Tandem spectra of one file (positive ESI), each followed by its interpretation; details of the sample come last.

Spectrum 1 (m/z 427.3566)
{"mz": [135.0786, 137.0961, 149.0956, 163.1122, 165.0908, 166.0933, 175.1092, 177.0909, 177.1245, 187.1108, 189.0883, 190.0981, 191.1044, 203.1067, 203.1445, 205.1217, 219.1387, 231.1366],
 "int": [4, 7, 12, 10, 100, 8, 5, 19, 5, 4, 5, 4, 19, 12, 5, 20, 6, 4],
 "assignment": ["", "C9H13O+", "C10H13O+", "C11H15O+", "C10H13O2+", "", "", "C11H13O2+", "", "C13H15O+", "", "", "", "C13H15O2+", "", "C13H17O2+", "C14H19O2+", ""]}
Interpretation: Composition C29H47O2+; not identified further. Estimated probability 0.94. Eluted at 11.7 min.
Ranked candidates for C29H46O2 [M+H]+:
  CC(C)=CCCC(C)=CCCC(C)CCCC1(C)CCc2c(C)c(O)c(C)c(C)c2O1 (46%)
  other (54%)

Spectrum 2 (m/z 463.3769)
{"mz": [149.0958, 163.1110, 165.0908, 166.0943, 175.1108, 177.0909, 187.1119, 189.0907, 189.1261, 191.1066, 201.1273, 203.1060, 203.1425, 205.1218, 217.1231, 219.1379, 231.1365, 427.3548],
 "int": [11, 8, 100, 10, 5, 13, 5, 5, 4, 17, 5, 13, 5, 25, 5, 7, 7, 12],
 "assignment": ["C10H13O+", "C11H15O+", "C10H13O2+", "", "C12H15O+", "C11H13O2+", "C13H15O+", "C12H13O2+", "C13H17O+", "C12H15O2+", "C14H17O+", "C13H15O2+", "C14H19O+", "C13H17O2+", "", "C14H19O2+", "C15H19O2+", "C29H47O2+ (loss of 2 H2O)"]}
Interpretation: Ion C29H51O4+, likely [M+H]+ of C29H50O4; structure open. Estimated probability 0.98. Eluted at 11.7 min.
Ranked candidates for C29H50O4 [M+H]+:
  Cc1c(C)c2c(c(C)c1O)CCC(C)(CCCC(C)CCCC(C)(O)CCCC(C)(C)O)O2 (22%)
  Cc1c(C)c2c(c(C)c1O)CCC(C)(CCCC(C)CC(O)CC(C)CCCC(C)(C)O)O2 (5%)
  CC1=C(C)C(=O)C(CCC(C)(O)CCCC(C)CCCC(C)CCCC(C)CO)=C(C)C1=O (4%)
  other (69%)

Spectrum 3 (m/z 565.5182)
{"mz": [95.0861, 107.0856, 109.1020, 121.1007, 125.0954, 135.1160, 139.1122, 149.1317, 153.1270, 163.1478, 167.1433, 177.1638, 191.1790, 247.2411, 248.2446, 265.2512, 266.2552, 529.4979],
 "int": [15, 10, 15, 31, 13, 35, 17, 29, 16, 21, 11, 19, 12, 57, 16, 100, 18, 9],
 "assignment": ["C7H11+", "C8H11+", "", "C9H13+", "C8H13O+", "C10H15+", "C9H15O+", "C11H17+", "C10H17O+", "C12H19+", "C11H19O+", "C13H21+", "C14H23+", "C18H31+", "", "C18H33O+", "", "C36H65O2+ (loss of 2 H2O)"]}
Interpretation: Composition C36H69O4+; not identified further. Likely class: Fatty Acyls. Estimated probability 1.00. Eluted at 11.8 min.

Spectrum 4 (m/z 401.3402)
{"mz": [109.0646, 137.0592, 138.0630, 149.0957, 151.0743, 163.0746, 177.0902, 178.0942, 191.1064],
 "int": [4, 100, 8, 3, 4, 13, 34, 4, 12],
 "assignment": ["C7H9O+", "C8H9O2+", "", "", "", "C10H11O2+", "C11H13O2+", "", "C12H15O2+"]}
Interpretation: Composition C27H45O2+; not identified further. Likely class: Prenol lipids. Estimated probability 0.99. Eluted at 11.9 min.

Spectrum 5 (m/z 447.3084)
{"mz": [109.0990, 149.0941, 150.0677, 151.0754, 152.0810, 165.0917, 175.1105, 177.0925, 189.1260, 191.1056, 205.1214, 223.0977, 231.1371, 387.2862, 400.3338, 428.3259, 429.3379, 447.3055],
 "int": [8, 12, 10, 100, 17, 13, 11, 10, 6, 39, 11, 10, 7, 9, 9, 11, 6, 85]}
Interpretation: No annotation. Eluted at 11.9 min.

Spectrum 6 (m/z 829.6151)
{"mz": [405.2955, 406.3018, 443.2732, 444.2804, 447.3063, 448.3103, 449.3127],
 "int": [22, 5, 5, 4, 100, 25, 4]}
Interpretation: Not annotated. Eluted at 12.0 min.

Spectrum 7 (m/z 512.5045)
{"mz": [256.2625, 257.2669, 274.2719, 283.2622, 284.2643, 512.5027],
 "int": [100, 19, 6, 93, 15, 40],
 "assignment": ["C16H34NO+", "", "C16H36NO2+", "C18H35O2+", "", "C32H66NO3+ (precursor)"]}
Interpretation: Composition C32H66NO3+; not identified further. Estimated probability 0.99. Eluted at 12.4 min.

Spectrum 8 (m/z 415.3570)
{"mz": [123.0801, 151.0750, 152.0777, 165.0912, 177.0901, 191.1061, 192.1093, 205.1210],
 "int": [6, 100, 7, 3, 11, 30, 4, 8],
 "assignment": ["C8H11O+", "C9H11O2+", "", "", "C11H13O2+", "C12H15O2+", "", "C13H17O2+"]}
Interpretation: Ion formula probably C28H47O2+. Likely class: Prenol lipids. Estimated probability 0.87. Eluted at 12.5 min.

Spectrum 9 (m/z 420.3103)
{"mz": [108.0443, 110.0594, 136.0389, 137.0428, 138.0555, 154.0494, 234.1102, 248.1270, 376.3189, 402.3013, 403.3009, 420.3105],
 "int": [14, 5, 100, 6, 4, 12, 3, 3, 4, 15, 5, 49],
 "assignment": ["C6H6NO+", "C6H8NO+", "C7H6NO2+", "", "C7H8NO2+", "C7H8NO3+", "", "", "", "C25H40NO3+ (loss of H2O)", "", "C25H42NO4+ (precursor)"]}
Interpretation: Composition C25H42NO4+; not identified further. Likely class: Benzene and substituted derivatives. Estimated probability 1.00. Eluted at 12.7 min.

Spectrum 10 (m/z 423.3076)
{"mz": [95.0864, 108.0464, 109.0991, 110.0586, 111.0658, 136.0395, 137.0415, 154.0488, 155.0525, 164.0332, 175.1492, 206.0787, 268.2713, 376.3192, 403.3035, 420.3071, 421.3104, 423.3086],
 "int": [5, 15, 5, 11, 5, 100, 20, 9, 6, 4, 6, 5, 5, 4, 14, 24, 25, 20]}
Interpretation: No annotation. Eluted at 12.7 min.

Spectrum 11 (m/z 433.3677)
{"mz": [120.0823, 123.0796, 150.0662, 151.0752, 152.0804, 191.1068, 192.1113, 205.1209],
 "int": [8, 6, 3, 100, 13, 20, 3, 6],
 "assignment": ["", "C8H11O+", "", "C9H11O2+", "", "C12H15O2+", "", "C13H17O2+"]}
Interpretation: Ion C28H49O3+, likely [M+H]+ of C28H48O3; structure open. Likely class: Prenol lipids. Estimated probability 0.96. Eluted at 12.8 min.
Ranked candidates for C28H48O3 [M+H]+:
  13'-Hydroxy-gamma-tocopherol, Cc1c(O)cc2c(c1C)OC(C)(CCCC(C)CCCC(C)CCCC(C)CO)CC2 (30%)
  Cc1cc(O)c(C)c2c1OC(C)(CCCC(C)CCCC(C)CCCC(C)CO)CC2 (in silico) (4%)
  other (66%)

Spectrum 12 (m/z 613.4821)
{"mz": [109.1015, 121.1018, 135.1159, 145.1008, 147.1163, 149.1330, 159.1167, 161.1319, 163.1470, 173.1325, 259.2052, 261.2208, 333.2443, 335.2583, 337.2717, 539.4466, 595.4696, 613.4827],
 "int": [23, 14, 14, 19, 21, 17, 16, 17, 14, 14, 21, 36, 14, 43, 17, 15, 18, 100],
 "assignment": ["C8H13+", "C9H13+", "C10H15+", "C11H13+", "C11H15+", "C11H17+", "C12H15+", "C12H17+", "C12H19+", "C13H17+", "C18H27O+", "C18H29O+", "", "C21H35O3+", "C21H37O3+", "C36H59O3+ (loss of C3H6O2)", "C39H63O4+ (loss of H2O)", "C39H65O5+ (precursor)"]}
Interpretation: Composition C39H65O5+; not identified further. Likely class: Glycerolipids. Estimated probability 0.99. Eluted at 12.8 min.

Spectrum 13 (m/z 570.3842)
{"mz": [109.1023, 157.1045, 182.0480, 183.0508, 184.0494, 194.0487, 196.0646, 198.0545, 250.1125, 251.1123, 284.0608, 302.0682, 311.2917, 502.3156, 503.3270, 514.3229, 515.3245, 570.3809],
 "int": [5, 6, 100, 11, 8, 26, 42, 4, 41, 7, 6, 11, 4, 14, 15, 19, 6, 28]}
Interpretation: Unknown. Eluted at 13.3 min.

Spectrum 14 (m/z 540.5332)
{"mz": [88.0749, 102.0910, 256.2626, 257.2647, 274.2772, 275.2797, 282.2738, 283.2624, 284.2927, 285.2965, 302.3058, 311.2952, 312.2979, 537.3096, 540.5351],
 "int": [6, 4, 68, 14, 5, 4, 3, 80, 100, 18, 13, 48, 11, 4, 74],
 "assignment": ["C4H10NO+", "", "C16H34NO+", "", "", "", "", "C18H35O2+", "C18H38NO+", "", "C18H40NO2+", "C20H39O2+", "", "", "C34H70NO3+ (precursor)"]}
Interpretation: Composition C34H70NO3+; not identified further. Estimated probability 0.99. Eluted at 13.4 min.

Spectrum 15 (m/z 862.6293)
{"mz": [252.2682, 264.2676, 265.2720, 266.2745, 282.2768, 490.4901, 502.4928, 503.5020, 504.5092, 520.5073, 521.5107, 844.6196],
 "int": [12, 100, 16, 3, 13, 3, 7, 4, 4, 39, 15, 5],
 "assignment": ["C17H34N+", "C18H34N+", "", "", "C18H36NO+", "", "", "", "", "C34H66NO2+", "", ""]}
Interpretation: Ion C46H88NO13+, likely [M+H]+ of C46H87NO13; structure open. Estimated probability 0.97. Eluted at 13.6 min.

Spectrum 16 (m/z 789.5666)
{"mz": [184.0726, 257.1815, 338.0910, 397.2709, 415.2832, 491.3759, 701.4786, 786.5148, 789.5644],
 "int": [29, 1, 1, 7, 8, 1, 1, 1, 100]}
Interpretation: Unknown. Eluted at 13.9 min.

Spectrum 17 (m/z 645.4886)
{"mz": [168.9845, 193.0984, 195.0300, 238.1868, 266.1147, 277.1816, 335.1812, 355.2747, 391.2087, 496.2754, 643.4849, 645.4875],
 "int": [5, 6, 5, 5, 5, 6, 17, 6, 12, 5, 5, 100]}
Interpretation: Not annotated. Eluted at 13.9 min.

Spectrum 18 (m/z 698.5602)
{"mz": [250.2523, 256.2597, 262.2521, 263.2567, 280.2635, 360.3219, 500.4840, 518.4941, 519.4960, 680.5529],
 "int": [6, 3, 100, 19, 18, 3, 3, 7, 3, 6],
 "assignment": ["C17H32N+", "", "C18H32N+", "", "C18H34NO+", "", "", "C34H64NO2+ (loss of C6H12O6)", "", ""]}
Interpretation: Ion C40H76NO8+, likely [M+H]+ of C40H75NO8; structure open. Estimated probability 0.93. Eluted at 13.9 min.

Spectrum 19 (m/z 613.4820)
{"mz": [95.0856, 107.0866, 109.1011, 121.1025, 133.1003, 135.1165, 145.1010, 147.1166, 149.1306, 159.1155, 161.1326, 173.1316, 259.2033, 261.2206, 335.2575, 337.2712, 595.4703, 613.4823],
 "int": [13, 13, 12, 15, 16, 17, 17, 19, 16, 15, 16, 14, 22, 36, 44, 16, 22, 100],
 "assignment": ["C7H11+", "", "C8H13+", "", "C10H13+", "C10H15+", "C11H13+", "C11H15+", "", "C12H15+", "C12H17+", "C13H17+", "", "C18H29O+", "C21H35O3+", "C21H37O3+", "C39H63O4+ (loss of H2O)", "C39H65O5+ (precursor)"]}
Interpretation: Ion C39H65O5+, likely [M+H]+ of C39H64O5; structure open. Likely class: Glycerolipids. Estimated probability 0.94. Eluted at 14.3 min.

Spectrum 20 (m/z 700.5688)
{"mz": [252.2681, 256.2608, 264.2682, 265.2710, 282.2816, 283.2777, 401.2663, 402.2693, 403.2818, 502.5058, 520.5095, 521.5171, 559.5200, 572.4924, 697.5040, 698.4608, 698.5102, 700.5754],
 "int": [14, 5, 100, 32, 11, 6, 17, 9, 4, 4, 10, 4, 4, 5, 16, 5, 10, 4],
 "assignment": ["C17H34N+", "", "C18H34N+", "", "", "", "", "", "", "", "C34H66NO2+ (loss of C6H12O6)", "", "", "", "", "", "", "C40H78NO8+ (precursor)"]}
Interpretation: [M+H]+ of HexCer 18:1;O2/16:0, C40H77NO8 (rule-based lipid annotation). Eluted at 14.5 min.

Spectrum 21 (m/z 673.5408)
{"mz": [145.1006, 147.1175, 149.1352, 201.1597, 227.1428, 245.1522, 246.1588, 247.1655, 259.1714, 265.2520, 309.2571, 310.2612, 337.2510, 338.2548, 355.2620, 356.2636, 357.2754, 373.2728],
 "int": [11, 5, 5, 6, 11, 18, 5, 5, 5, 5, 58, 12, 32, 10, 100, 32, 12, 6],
 "assignment": ["C11H13+", "", "", "", "C16H19O+", "C16H21O2+", "", "", "", "C18H33O+", "C23H33+", "", "C24H33O+", "", "C24H35O2+", "", "", "C24H37O3+"]}
Interpretation: Ion C42H73O6+, likely [M+H]+ of C42H72O6; structure open. Likely class: Steroids and steroid derivatives. Estimated probability 0.95. Eluted at 14.9 min.
Ranked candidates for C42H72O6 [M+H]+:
  CCCCCCC(O)CCCCCCCCCCC(=O)OC1CCC2(C)C(CCC3C2CC(=O)C2(C)C(C(C)CCC(=O)O)CCC32)C1 (in silico) (9%)
  CCCCCCCCC=CCCCCCCCC(=O)OC1CCC2(C)C(C1)CC(O)C1C2CC(O)C2(C)C(C(C)CCC(=O)O)CCC12 (7%)
  other (84%)

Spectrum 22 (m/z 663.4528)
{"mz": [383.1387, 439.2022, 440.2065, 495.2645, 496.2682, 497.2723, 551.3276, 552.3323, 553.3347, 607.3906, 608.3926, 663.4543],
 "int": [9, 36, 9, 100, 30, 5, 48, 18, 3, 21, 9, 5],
 "assignment": ["C22H24O4P+", "C26H32O4P+", "", "C30H40O4P+ (loss of C12H24)", "", "", "C34H48O4P+ (loss of C8H16)", "", "", "C38H56O4P+ (loss of C4H8)", "", "C42H64O4P+ (precursor)"]}
Interpretation: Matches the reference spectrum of Tris(2,4-di-tert-butylphenyl)phosphate. Formula C42H63O4P, ion [M+H]+, structure CC(C)(C)c1ccc(OP(=O)(Oc2ccc(C(C)(C)C)cc2C(C)(C)C)Oc2ccc(C(C)(C)C)cc2C(C)(C)C)c(C(C)(C)C)c1. Eluted at 15.2 min.

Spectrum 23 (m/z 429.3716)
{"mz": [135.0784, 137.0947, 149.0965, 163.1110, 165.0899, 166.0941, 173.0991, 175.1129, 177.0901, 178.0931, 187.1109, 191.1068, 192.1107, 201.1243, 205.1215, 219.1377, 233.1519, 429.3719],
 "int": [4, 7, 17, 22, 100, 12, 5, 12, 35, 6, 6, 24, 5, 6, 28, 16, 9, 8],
 "assignment": ["", "", "C10H13O+", "C11H15O+", "C10H13O2+", "", "", "", "C11H13O2+", "", "C13H15O+", "C12H15O2+", "", "", "C13H17O2+", "C14H19O2+", "C15H21O2+ (loss of C14H28)", "C29H49O2+ (precursor)"]}
Interpretation: Composition C29H49O2+; not identified further. Likely class: Prenol lipids. Estimated probability 0.98. Eluted at 15.3 min.
Ranked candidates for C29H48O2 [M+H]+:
  Cc1c(C)c2c(c(C)c1O)CCC(C)(C=CCC(C)CCCC(C)CCCC(C)C)O2 (26%)
  other (74%)

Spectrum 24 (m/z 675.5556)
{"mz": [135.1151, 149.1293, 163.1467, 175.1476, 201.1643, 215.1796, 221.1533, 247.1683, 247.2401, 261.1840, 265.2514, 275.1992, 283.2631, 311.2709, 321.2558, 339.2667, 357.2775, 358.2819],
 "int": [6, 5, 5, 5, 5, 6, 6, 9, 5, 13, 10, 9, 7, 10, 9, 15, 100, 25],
 "assignment": ["", "", "", "C13H19+", "C15H21+", "C16H23+", "C14H21O2+", "C16H23O2+", "C18H31+", "C17H25O2+", "C18H33O+", "C18H27O2+", "C18H35O2+", "C23H35+", "C24H33+", "C24H35O+", "C24H37O2+", ""]}
Interpretation: Composition C42H75O6+; not identified further. Estimated probability 0.90. Eluted at 15.3 min.

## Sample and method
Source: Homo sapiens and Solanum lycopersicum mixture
Mass spectrometer: maXis
Serum percent: 20
Extract: 70/30 methanol/water, SPE Oasis HLB
Material: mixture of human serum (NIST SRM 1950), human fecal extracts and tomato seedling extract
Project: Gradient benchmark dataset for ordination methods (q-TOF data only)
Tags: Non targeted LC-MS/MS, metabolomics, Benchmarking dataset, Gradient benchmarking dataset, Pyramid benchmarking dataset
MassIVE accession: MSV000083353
